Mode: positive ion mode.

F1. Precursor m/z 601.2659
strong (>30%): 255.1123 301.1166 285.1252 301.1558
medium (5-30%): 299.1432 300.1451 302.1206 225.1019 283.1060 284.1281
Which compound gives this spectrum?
C33H37N4O7+; most likely C33H36N4O7 as [M+H]+. No structure assigned. Likely class: Tetrapyrroles and derivatives. Estimated probability 0.95. Retention time: 230 s.
Peak formulas, by exact mass: 225.1019 C14H13N2O+; 255.1123 C15H15N2O2+; 284.1281 C17H18NO3+; 299.1432 C22H19O+; 300.1451 C14H22NO6+; 301.1558 C17H21N2O3+

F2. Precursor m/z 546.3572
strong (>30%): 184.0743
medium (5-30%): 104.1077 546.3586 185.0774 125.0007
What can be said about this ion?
Lipid: LPC 20:3 (C28H52NO7P, [M+H]+). Retention time: 395 s.
Peak formulas, by exact mass: 104.1077 C5H14NO+; 546.3586 C28H53NO7P+ precursor

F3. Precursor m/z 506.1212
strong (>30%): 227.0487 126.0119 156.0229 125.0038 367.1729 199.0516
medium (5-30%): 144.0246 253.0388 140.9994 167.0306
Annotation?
Not annotated. Retention time: 207 s.

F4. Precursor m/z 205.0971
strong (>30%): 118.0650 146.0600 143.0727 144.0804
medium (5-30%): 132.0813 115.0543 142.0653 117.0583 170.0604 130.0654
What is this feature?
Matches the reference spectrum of Tryptophan. Formula C11H12N2O2, ion [M+H]+, structure NC(Cc1c[nH]c2ccccc12)C(=O)O. Belongs to Indoles and derivatives. Retention time: 51 s.
Peak formulas, by exact mass: 115.0543 C9H7+ loss of C2H6N2O2; 118.0650 C8H8N+ (piece *c1c[nH]c2ccccc12); 130.0654 C9H8N+ indolylmethyl (quinolinium); 132.0813 C9H10N+ (piece *Cc1c[nH]c2ccccc12); 142.0653 C10H8N+ loss of CH5NO2; 144.0804 C10H10N+ loss of CH3NO2; 146.0600 C9H8NO+ loss of C2H5NO; 170.0604 C11H8NO+ loss of H2O + NH3

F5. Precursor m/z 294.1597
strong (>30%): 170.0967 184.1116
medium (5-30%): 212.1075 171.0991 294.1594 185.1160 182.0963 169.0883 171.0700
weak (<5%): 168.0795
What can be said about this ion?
Putatively ondansetron (C18H19N3O, [M+H]+): Cc1nccn1CC1CCc2c(c3ccccc3n2C)C1=O. Belongs to Indoles and derivatives. Retention time: 206 s.
Peak formulas, by exact mass: 168.0795 C12H10N+; 170.0967 C12H12N+; 182.0963 C13H12N+; 184.1116 C13H14N+; 212.1075 C14H14NO+ (piece *CC1CCc2c(c3ccccc3n2C)C1=O); 294.1594 C18H20N3O+ precursor

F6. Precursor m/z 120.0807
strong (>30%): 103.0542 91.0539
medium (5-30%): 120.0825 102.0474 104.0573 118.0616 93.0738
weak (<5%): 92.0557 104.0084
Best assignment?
Composition C8H10N+; not identified further. Estimated probability 1.00. Retention time: 30 s.
Peak formulas, by exact mass: 91.0539 C7H7+ loss of CH3N; 103.0542 C8H7+ loss of NH3; 120.0825 C8H10N+ precursor

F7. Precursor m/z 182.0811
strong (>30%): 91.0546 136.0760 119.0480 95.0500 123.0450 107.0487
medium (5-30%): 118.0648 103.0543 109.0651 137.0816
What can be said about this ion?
Putatively Tyrosine (C9H11NO3, [M+H]+): NC(Cc1ccc(O)cc1)C(=O)O Ambiguous: 3-Hydroxyphenylalanine (NC(Cc1cccc(O)c1)C(=O)O) fits too. Belongs to Organic acids and derivatives > Carboxylic acids and derivatives. Retention time: 20 s.
Peak formulas, by exact mass: 91.0546 C7H7+ loss of C2H5NO3; 95.0500 C6H7O+ loss of C3H5NO2; 103.0543 C8H7+ loss of CH5NO3; 107.0487 C7H7O+ loss of C2H5NO2; 109.0651 C7H9O+ loss of C2H3NO2; 118.0648 C8H8N+ loss of CH2O2 + H2O; 119.0480 C8H7O+ loss of CH5NO2; 123.0450 C7H7O2+ loss of C2H5NO; 136.0760 C8H10NO+ loss of CH2O2

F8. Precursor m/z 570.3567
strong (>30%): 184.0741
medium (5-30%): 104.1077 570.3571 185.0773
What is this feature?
Fragments are those of a lysophosphatidylcholine. Mass fits LPC 22:5, C30H52NO7P, as [M+H]+. Retention time: 389 s.
Peak formulas, by exact mass: 104.1077 C5H14NO+; 184.0741 C5H15NO4P+; 570.3571 C30H53NO7P+ precursor

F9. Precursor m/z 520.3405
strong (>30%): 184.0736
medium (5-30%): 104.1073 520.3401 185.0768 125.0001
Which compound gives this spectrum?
Fragments are those of a lysophosphatidylcholine. Mass fits LPC 18:2, C26H50NO7P, as [M+H]+. Double-bond position and branching are not determined. Retention time: 379 s.
Peak formulas, by exact mass: 104.1073 C5H14NO+; 184.0736 C5H15NO4P+; 520.3401 C26H51NO7P+ precursor

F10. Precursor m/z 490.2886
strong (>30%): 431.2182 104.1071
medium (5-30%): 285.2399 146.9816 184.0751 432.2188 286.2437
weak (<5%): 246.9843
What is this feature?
[M+Na]+ of C22H46NO7P. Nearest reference: LPC 14:0; the fit is partial. Compound class: lysophosphatidylcholine. Retention time: 357 s.
Peak formulas, by exact mass: 104.1071 C5H14NO+; 146.9816 C2H5NaO4P+; 285.2399 C17H33O3+; 431.2182 C19H37NaO7P+ loss of C3H9N

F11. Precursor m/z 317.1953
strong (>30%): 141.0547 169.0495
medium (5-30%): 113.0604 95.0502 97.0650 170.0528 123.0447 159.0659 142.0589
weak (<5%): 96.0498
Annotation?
C16H29O6+; most likely C16H28O6 as [M+H]+. No structure assigned. Estimated probability 0.98. Retention time: 349 s.
Peak formulas, by exact mass: 95.0502 C6H7O+; 97.0650 C6H9O+; 113.0604 C6H9O2+; 123.0447 C7H7O2+; 141.0547 C7H9O3+; 159.0659 C7H11O4+; 169.0495 C8H9O4+

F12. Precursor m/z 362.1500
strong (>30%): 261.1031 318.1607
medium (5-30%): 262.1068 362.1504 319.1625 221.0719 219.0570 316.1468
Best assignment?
C18H20FN3O4, seen as [M+H]+. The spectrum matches Levofloxacin, CC1COc2c(N3CCN(C)CC3)c(F)cc3c(=O)c(C(=O)O)cn1c23 (MSI level 2). Class: Quinolines and derivatives. Retention time: 171 s.
Peak formulas, by exact mass: 219.0570 C11H8FN2O2+; 221.0719 C11H10FN2O2+; 316.1468 C17H19FN3O2+ loss of CH2O2; 318.1607 C17H21FN3O2+ loss of CO2; 362.1504 C18H21FN3O4+ precursor

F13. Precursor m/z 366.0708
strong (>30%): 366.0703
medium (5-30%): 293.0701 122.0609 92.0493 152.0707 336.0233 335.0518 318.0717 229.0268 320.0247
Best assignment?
Composition C16H14F2N3O3S+; not identified further. Likely class: Benzimidazoles. Estimated probability 0.95. Retention time: 226 s.
Peak formulas, by exact mass: 229.0268 C9H7F2N2OS+; 336.0233 C14H8F2N3O3S+ loss of C2H6; 366.0703 C16H14F2N3O3S+ precursor

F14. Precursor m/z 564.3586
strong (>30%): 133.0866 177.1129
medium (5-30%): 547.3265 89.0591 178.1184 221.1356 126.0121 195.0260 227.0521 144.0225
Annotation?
[M+NH4]+ of C24H50O13. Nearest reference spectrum dodecaethylene glycol, C(COCCOCCOCCO)OCCOCCOCCOCCOCCOCCOCCOCCO; the fit is partial, so an isomer is as likely. Belongs to Organooxygen compounds. Retention time: 198 s.
Peak formulas, by exact mass: 89.0591 C4H9O2+; 133.0866 C6H13O3+; 177.1129 C8H17O4+

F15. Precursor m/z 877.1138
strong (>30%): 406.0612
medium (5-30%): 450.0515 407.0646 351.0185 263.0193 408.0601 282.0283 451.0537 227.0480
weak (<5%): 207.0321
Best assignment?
Unassigned. Retention time: 154 s.

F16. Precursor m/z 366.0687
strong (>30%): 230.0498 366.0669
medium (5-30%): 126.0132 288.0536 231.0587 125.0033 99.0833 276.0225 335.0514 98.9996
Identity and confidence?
Precursor ion composition C16H14F2N3O3S+; no structure assigned. Retention time: 164 s.
Peak formulas, by exact mass: 98.9996 C3FN2O+

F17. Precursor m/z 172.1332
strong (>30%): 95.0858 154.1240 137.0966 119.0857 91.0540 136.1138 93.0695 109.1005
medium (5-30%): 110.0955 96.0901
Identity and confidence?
Neutral formula C9H17NO2 ([M+H]+); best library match gabapentin, SMILES NCC1(CC(=O)O)CCCCC1. Compound class: Organic acids and derivatives / Carboxylic acids and derivatives. Retention time: 62 s.
Peak formulas, by exact mass: 91.0540 C7H7+ loss of C2H11NO2; 93.0695 C7H9+ loss of C2H9NO2; 95.0858 C7H11+ loss of C2H7NO2; 109.1005 C8H13+ loss of CH5NO2; 110.0955 C7H12N+ loss of C2H6O2; 119.0857 C9H11+ loss of 2 H2O + NH3; 136.1138 C9H14N+ loss of 2 H2O; 137.0966 C9H13O+ loss of H2O + NH3; 154.1240 C9H16NO+ loss of H2O

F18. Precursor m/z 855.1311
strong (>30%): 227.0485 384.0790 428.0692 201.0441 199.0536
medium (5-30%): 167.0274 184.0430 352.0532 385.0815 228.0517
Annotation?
Unknown. Retention time: 152 s.

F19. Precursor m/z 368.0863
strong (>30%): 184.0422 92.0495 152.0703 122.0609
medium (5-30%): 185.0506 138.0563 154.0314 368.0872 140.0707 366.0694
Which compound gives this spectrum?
Formula C16H15F2N3O3S, ion [M+H]+. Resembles Pantoprazole sulfide (COc1ccnc(CSc2nc3cc(OC(F)F)ccc3[nH]2)c1OC) but not peak for peak; possibly an isomer. Retention time: 240 s.
Peak formulas, by exact mass: 152.0703 C8H10NO2+; 368.0872 C16H16F2N3O3S+ precursor

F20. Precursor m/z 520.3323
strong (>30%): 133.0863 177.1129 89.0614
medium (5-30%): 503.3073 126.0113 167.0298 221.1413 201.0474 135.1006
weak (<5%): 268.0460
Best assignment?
undecaethylene glycol, OCCOCCOCCOCCOCCOCCOCCOCCOCCOCCOCCO; C22H46O12, [M+NH4]+. No standard was run. Likely class: Organooxygen compounds. Estimated probability 0.92. Retention time: 192 s.
Candidates for C22H46O12 [M+NH4]+, with the chance of each: 92% undecaethylene glycol, OCCOCCOCCOCCOCCOCCOCCOCCOCCOCCOCCO; 8% something else
Peak formulas, by exact mass: 89.0614 C4H9O2+ (piece *CCOCCO); 133.0863 C6H13O3+ (piece *CCOCCOCCO); 135.1006 C6H15O3+ (piece *CCOCCOCCO); 177.1129 C8H17O4+ (piece *CCOCCOCCOCCO); 503.3073 C22H47O12+ loss of NH3

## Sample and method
Organism: Homo sapiens
Mass spectrometer: maXis
Run details: material: plasma
Data set: S aureus infection biomarkers
